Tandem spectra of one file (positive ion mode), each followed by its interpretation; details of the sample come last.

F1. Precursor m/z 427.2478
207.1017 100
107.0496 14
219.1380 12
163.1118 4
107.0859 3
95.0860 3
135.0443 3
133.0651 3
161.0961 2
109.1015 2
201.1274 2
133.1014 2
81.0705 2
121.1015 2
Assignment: Composition C26H35O5+; not identified further. Confidence 0.99. RT = 10.7 min.
Annotated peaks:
- 107.0496 C7H7O+
- 163.1118 C11H15O+
- 207.1017 C12H15O3+
- 219.1380 C14H19O2+

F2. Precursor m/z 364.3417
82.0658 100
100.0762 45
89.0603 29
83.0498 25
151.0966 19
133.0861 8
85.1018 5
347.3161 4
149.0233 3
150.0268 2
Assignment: Composition C20H46NO4+; not identified further. Class: Organooxygen compounds. Confidence 0.98. RT = 11.3 min.
Annotated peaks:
- 83.0498 C5H7O+
- 85.1018 C6H13+
- 151.0966 C6H15O4+
- 347.3161 C20H43O4+ (NH3 lost)

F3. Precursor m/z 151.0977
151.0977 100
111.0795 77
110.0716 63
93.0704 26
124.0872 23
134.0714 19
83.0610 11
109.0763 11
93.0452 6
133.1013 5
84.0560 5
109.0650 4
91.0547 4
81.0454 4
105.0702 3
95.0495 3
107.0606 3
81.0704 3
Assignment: Composition C7H11N4+; not identified further. Confidence 0.99. RT = 11.7 min.
Annotated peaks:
- 81.0454 C4H5N2+ (C3H6N2 lost)
- 83.0610 C4H7N2+ (C3H4N2 lost)
- 84.0560 C3H6N3+ (C4H5N lost)
- 93.0452 C5H5N2+ (C2H6N2 lost)
- 109.0763 C6H9N2+ (CH2N2 lost)
- 110.0716 C5H8N3+ (C2H3N lost)
- 124.0872 C6H10N3+ (HCN lost)
- 134.0714 C7H8N3+ (NH3 lost)
- 151.0977 C7H11N4+ (precursor)

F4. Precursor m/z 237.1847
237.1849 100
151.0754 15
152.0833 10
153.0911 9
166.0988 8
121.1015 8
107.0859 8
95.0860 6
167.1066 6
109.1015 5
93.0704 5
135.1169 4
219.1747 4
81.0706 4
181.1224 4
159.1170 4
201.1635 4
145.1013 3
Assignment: Composition C15H25O2+; not identified further. Confidence 1.00. RT = 10.4 min.
Annotated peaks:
- 81.0706 C6H9+
- 93.0704 C7H9+
- 95.0860 C7H11+
- 107.0859 C8H11+
- 109.1015 C8H13+
- 135.1169 C10H15+
- 151.0754 C9H11O2+ (C6H14 lost)
- 152.0833 C9H12O2+•
- 153.0911 C9H13O2+ (C6H12 lost)
- 159.1170 C12H15+ (C3H10O2 lost)
- 166.0988 C10H14O2+•
- 167.1066 C10H15O2+ (C5H10 lost)
- 181.1224 C11H17O2+ (C4H8 lost)
- 201.1635 C15H21+ (2 H2O lost)
- 219.1747 C15H23O+ (H2O lost)
- 237.1849 C15H25O2+ (precursor)

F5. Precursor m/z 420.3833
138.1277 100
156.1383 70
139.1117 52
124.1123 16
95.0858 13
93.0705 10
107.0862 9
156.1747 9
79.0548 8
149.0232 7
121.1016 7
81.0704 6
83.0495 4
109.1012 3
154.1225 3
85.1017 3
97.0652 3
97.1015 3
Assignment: Composition C27H50NO2+; not identified further. Confidence 0.97. RT = 12.0 min.
Annotated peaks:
- 79.0548 C6H7+
- 81.0704 C6H9+
- 93.0705 C7H9+
- 95.0858 C7H11+
- 107.0862 C8H11+
- 124.1123 C8H14N+
- 138.1277 C9H16N+
- 139.1117 C9H15O+
- 156.1383 C9H18NO+
- 156.1747 C10H22N+

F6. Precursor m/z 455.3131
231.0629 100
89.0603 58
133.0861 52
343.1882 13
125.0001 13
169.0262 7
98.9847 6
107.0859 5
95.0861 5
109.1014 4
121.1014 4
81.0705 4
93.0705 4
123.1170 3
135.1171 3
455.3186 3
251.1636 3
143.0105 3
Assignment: Ion C22H48O7P+, likely [M+H]+ of C22H47O7P; structure open. Class: Organic phosphoric acids and derivatives. Confidence 0.91. RT = 10.8 min.
Annotated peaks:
- 89.0603 C4H9O2+
- 95.0861 C7H11+
- 98.9847 H4O4P+
- 107.0859 C8H11+
- 109.1014 C8H13+
- 125.0001 C2H6O4P+
- 169.0262 C4H10O5P+
- 231.0629 C6H16O7P+
- 343.1882 C14H32O7P+
- 455.3186 C22H48O7P+ (precursor)
Structure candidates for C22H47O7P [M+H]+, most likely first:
- 2-[2-(2-hexadecoxyethoxy)ethoxy]ethyl dihydrogen phosphate, CCCCCCCCCCCCCCCCOCCOCCOCCOP(=O)(O)O (12%)
- CCCCC(CC)COP(=O)(OCCOCCOCCO)OCC(CC)CCCC (in silico) (5%)
- CCCCCCCCOP(=O)(OCCCCCCCC)OCCOCCOCCO (in silico) (3%)
- something else (80%)

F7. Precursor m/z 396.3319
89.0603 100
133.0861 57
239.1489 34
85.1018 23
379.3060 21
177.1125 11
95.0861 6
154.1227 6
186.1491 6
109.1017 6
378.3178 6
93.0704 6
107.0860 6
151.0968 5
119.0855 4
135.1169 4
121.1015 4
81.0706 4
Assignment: Ion C20H46NO6+, likely [M+NH4]+ of C20H42O6; structure open. Confidence 0.92. RT = 10.3 min.
Annotated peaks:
- 81.0706 C6H9+
- 85.1018 C6H13+
- 89.0603 C4H9O2+
- 93.0704 C7H9+
- 95.0861 C7H11+
- 107.0860 C8H11+
- 109.1017 C8H13+
- 119.0855 C9H11+
- 135.1169 C10H15+
- 151.0968 C6H15O4+
- 154.1227 C9H16NO+
- 177.1125 C8H17O4+
- 186.1491 C10H20NO2+
- 239.1489 C10H23O6+
- 379.3060 C20H43O6+ (NH3 lost)
Structure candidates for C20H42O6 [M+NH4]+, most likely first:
- 2-[2-[2-[2-(2-decoxyethoxy)ethoxy]ethoxy]ethoxy]ethanol, CCCCCCCCCCOCCOCCOCCOCCOCCO (52%)
- CCCCC(C)CCCCOCCOCCOCCOCCOCCO (6%)
- CCCCCCC(C)CCOCCOCCOCCOCCOCCO (5%)
- CC(C)CCCCCCCOCCOCCOCCOCCOCCO (4%)
- CCCCCC(C)CCCOCCOCCOCCOCCOCCO (4%)
- something else (29%)

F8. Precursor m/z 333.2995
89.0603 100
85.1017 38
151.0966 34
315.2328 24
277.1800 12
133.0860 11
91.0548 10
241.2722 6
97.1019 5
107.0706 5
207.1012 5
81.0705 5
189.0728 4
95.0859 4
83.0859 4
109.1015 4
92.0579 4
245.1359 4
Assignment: Ion C19H41O4+, likely [M+H]+ of C19H40O4; structure open. Class: Organooxygen compounds. Confidence 0.90. RT = 11.0 min.
Annotated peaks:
- 81.0705 C6H9+
- 83.0859 C6H11+
- 85.1017 C6H13+
- 91.0548 C7H7+
- 95.0859 C7H11+
- 97.1019 C7H13+
- 107.0706 C4H11O3+
- 151.0966 C6H15O4+
Structure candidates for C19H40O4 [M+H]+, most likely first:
- 2-[2-(2-tridecoxyethoxy)ethoxy]ethanol, CCCCCCCCCCCCCOCCOCCOCCO (41%)
- something else (59%)

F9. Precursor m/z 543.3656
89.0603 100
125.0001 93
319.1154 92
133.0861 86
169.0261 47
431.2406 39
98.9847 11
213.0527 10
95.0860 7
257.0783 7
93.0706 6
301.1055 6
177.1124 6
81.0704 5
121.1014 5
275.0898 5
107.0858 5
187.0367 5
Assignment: Ion C26H56O9P+, likely [M+H]+ of C26H55O9P; structure open. Class: Organic phosphoric acids and derivatives. Confidence 0.95. RT = 10.6 min.
Annotated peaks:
- 81.0704 C6H9+
- 89.0603 C4H9O2+
- 93.0706 C7H9+
- 95.0860 C7H11+
- 98.9847 H4O4P+
- 107.0858 C8H11+
- 125.0001 C2H6O4P+
- 169.0261 C4H10O5P+
- 177.1124 C8H17O4+
- 187.0367 C4H12O6P+
- 213.0527 C6H14O6P+
- 257.0783 C8H18O7P+
- 275.0898 C8H20O8P+
- 301.1055 C10H22O8P+
- 319.1154 C10H24O9P+
- 431.2406 C18H40O9P+
Structure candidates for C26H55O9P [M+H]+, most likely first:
- CCCCCCCCCCCCCCCCOCCOCCOCCOCCOCCOP(=O)(O)O (30%)
- CCCCCCCCOCCOCCOCCOCCOCCOP(=O)(O)OCCCCCCCC (in silico) (3%)
- something else (67%)

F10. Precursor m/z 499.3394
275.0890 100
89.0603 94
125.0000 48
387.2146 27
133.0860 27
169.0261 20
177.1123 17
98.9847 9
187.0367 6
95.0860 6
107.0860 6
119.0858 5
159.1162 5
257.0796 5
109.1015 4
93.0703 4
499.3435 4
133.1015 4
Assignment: Ion C24H52O8P+, likely [M+H]+ of C24H51O8P; structure open. Class: Organic phosphoric acids and derivatives. Confidence 0.97. RT = 10.8 min.
Annotated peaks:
- 89.0603 C4H9O2+
- 93.0703 C7H9+
- 95.0860 C7H11+
- 98.9847 H4O4P+
- 107.0860 C8H11+
- 109.1015 C8H13+
- 119.0858 C9H11+
- 125.0000 C2H6O4P+
- 159.1162 C12H15+
- 169.0261 C4H10O5P+
- 177.1123 C8H17O4+
- 187.0367 C4H12O6P+
- 257.0796 C8H18O7P+
- 275.0890 C8H20O8P+
- 387.2146 C16H36O8P+
- 499.3435 C24H52O8P+ (precursor)
Structure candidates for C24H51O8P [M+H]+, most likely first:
- CCCCCCCCCCCCCCCCOCCOCCOCCOCCOP(=O)(O)O (23%)
- something else (77%)

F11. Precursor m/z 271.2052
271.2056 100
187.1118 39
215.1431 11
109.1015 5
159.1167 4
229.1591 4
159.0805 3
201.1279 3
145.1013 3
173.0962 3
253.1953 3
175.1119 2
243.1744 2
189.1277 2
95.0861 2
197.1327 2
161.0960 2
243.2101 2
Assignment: Composition C19H27O+; not identified further. Confidence 1.00. RT = 10.9 min.
Annotated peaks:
- 95.0861 C7H11+
- 109.1015 C8H13+
- 159.0805 C11H11O+
- 159.1167 C12H15+
- 161.0960 C11H13O+
- 173.0962 C12H13O+ (C7H14 lost)
- 175.1119 C12H15O+ (C7H12 lost)
- 187.1118 C13H15O+ (C6H12 lost)
- 189.1277 C13H17O+ (C6H10 lost)
- 197.1327 C15H17+ (C4H10O lost)
- 201.1279 C14H17O+ (C5H10 lost)
- 215.1431 C15H19O+ (C4H8 lost)
- 229.1591 C16H21O+ (C3H6 lost)
- 243.1744 C17H23O+ (C2H4 lost)
- 253.1953 C19H25+ (H2O lost)
- 271.2056 C19H27O+ (precursor)

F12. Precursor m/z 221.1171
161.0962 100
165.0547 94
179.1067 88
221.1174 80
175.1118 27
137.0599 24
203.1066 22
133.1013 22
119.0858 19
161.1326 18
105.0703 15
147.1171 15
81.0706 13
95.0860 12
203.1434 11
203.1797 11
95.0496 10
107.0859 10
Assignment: Composition C13H17O3+; not identified further. Confidence 1.00. RT = 10.3 min.
Annotated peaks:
- 81.0706 C6H9+
- 95.0496 C6H7O+
- 95.0860 C7H11+
- 105.0703 C8H9+
- 107.0859 C8H11+
- 119.0858 C9H11+
- 137.0599 C8H9O2+ (C5H8O lost)
- 147.1171 C11H15+ (C2H2O3 lost)
- 161.0962 C11H13O+ (C2H4O2 lost)
- 165.0547 C9H9O3+ (C4H8 lost)
- 175.1118 C12H15O+ (CH2O2 lost)
- 179.1067 C11H15O2+ (C2H2O lost)
- 203.1066 C13H15O2+ (H2O lost)
- 221.1174 C13H17O3+ (precursor)

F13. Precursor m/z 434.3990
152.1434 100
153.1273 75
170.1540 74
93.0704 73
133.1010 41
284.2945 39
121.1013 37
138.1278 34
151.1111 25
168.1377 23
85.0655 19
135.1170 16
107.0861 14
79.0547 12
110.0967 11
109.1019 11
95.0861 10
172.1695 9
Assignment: Best ion formula, uncertain: C28H52NO2+. Confidence 0.59. RT = 12.3 min.
Annotated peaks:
- 79.0547 C6H7+
- 85.0655 C5H9O+
- 93.0704 C7H9+
- 95.0861 C7H11+
- 107.0861 C8H11+
- 109.1019 C8H13+
- 110.0967 C7H12N+
- 135.1170 C10H15+
- 138.1278 C9H16N+
- 151.1111 C10H15O+
- 152.1434 C10H18N+
- 153.1273 C10H17O+
- 168.1377 C10H18NO+
- 170.1540 C10H20NO+
- 172.1695 C10H22NO+
- 284.2945 C18H38NO+

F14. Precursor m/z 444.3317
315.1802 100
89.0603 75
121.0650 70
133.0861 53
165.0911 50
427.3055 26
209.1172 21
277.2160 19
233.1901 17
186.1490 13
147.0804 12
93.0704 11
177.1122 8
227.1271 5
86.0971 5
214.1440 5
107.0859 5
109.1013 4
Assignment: Composition C24H46NO6+; not identified further. Confidence 1.00. RT = 10.4 min.
Annotated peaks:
- 93.0704 C7H9+
- 107.0859 C8H11+
- 109.1013 C8H13+
- 121.0650 C8H9O+
- 147.0804 C10H11O+
- 165.0911 C10H13O2+
- 186.1490 C10H20NO2+
- 209.1172 C12H17O3+
- 214.1440 C11H20NO3+
- 233.1901 C16H25O+
- 315.1802 C16H27O6+
- 427.3055 C24H43O6+ (NH3 lost)

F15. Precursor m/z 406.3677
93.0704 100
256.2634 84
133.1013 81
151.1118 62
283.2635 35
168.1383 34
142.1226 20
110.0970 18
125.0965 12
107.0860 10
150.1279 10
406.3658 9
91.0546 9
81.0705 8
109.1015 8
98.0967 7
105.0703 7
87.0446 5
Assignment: Composition C26H48NO2+; not identified further. Confidence 0.96. RT = 11.6 min.
Annotated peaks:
- 81.0705 C6H9+
- 87.0446 C4H7O2+
- 91.0546 C7H7+
- 93.0704 C7H9+
- 98.0967 C6H12N+
- 105.0703 C8H9+
- 107.0860 C8H11+
- 109.1015 C8H13+
- 110.0970 C7H12N+
- 125.0965 C8H13O+
- 142.1226 C8H16NO+
- 150.1279 C10H16N+
- 151.1118 C10H15O+
- 168.1383 C10H18NO+
- 256.2634 C16H34NO+
- 283.2635 C18H35O2+
- 406.3658 C26H48NO2+ (precursor)

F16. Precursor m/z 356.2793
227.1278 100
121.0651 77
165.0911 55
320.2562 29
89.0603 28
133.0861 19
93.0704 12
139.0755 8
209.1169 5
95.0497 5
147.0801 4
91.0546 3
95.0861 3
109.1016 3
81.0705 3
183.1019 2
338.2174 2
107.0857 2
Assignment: Ion C20H38NO4+, likely [M+NH4]+ of C20H34O4; structure open. Class: Benzene and substituted derivatives. Confidence 0.96. RT = 10.3 min.
Annotated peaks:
- 93.0704 C7H9+
- 95.0497 C6H7O+
- 121.0651 C8H9O+
- 139.0755 C8H11O2+
- 147.0801 C10H11O+
- 165.0911 C10H13O2+
- 227.1278 C12H19O4+
Structure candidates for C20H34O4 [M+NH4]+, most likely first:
- CC(C)(C)CC(C)(C)c1ccc(OCCOCCOCCO)cc1 (49%)
- something else (51%)

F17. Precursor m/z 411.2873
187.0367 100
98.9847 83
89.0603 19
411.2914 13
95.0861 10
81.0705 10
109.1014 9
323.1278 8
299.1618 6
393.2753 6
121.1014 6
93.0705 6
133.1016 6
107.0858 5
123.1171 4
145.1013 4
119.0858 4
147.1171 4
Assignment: Ion C20H44O6P+, likely [M+H]+ of C20H43O6P; structure open. Class: Organic phosphoric acids and derivatives. Confidence 0.93. RT = 10.9 min.
Annotated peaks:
- 81.0705 C6H9+
- 89.0603 C4H9O2+
- 93.0705 C7H9+
- 95.0861 C7H11+
- 98.9847 H4O4P+
- 107.0858 C8H11+
- 109.1014 C8H13+
- 119.0858 C9H11+
- 123.1171 C9H15+
- 187.0367 C4H12O6P+
- 299.1618 C12H28O6P+
- 411.2914 C20H44O6P+ (precursor)
Structure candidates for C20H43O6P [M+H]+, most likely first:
- bis(2-ethylhexyl) 2-(2-hydroxyethoxy)ethyl phosphate, CCCCC(CC)COP(=O)(OCCOCCO)OCC(CC)CCCC (30%)
- CCCCCCCCOP(=O)(OCCCCCCCC)OCCOCCO (in silico) (4%)
- bis[2-(2-ethylhexoxy)ethyl] hydrogen phosphate, CCCCC(CC)COCCOP(=O)(O)OCCOCC(CC)CCCC (4%)
- something else (62%)

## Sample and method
Source given for the study: environmental samples
Instrument: Q Exactive
Preparation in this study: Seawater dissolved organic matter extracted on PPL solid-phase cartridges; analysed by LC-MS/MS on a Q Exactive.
Setting: coastal survey (MBHUI)
Material: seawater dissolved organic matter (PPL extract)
Extract: PPL solid phase extraction
Data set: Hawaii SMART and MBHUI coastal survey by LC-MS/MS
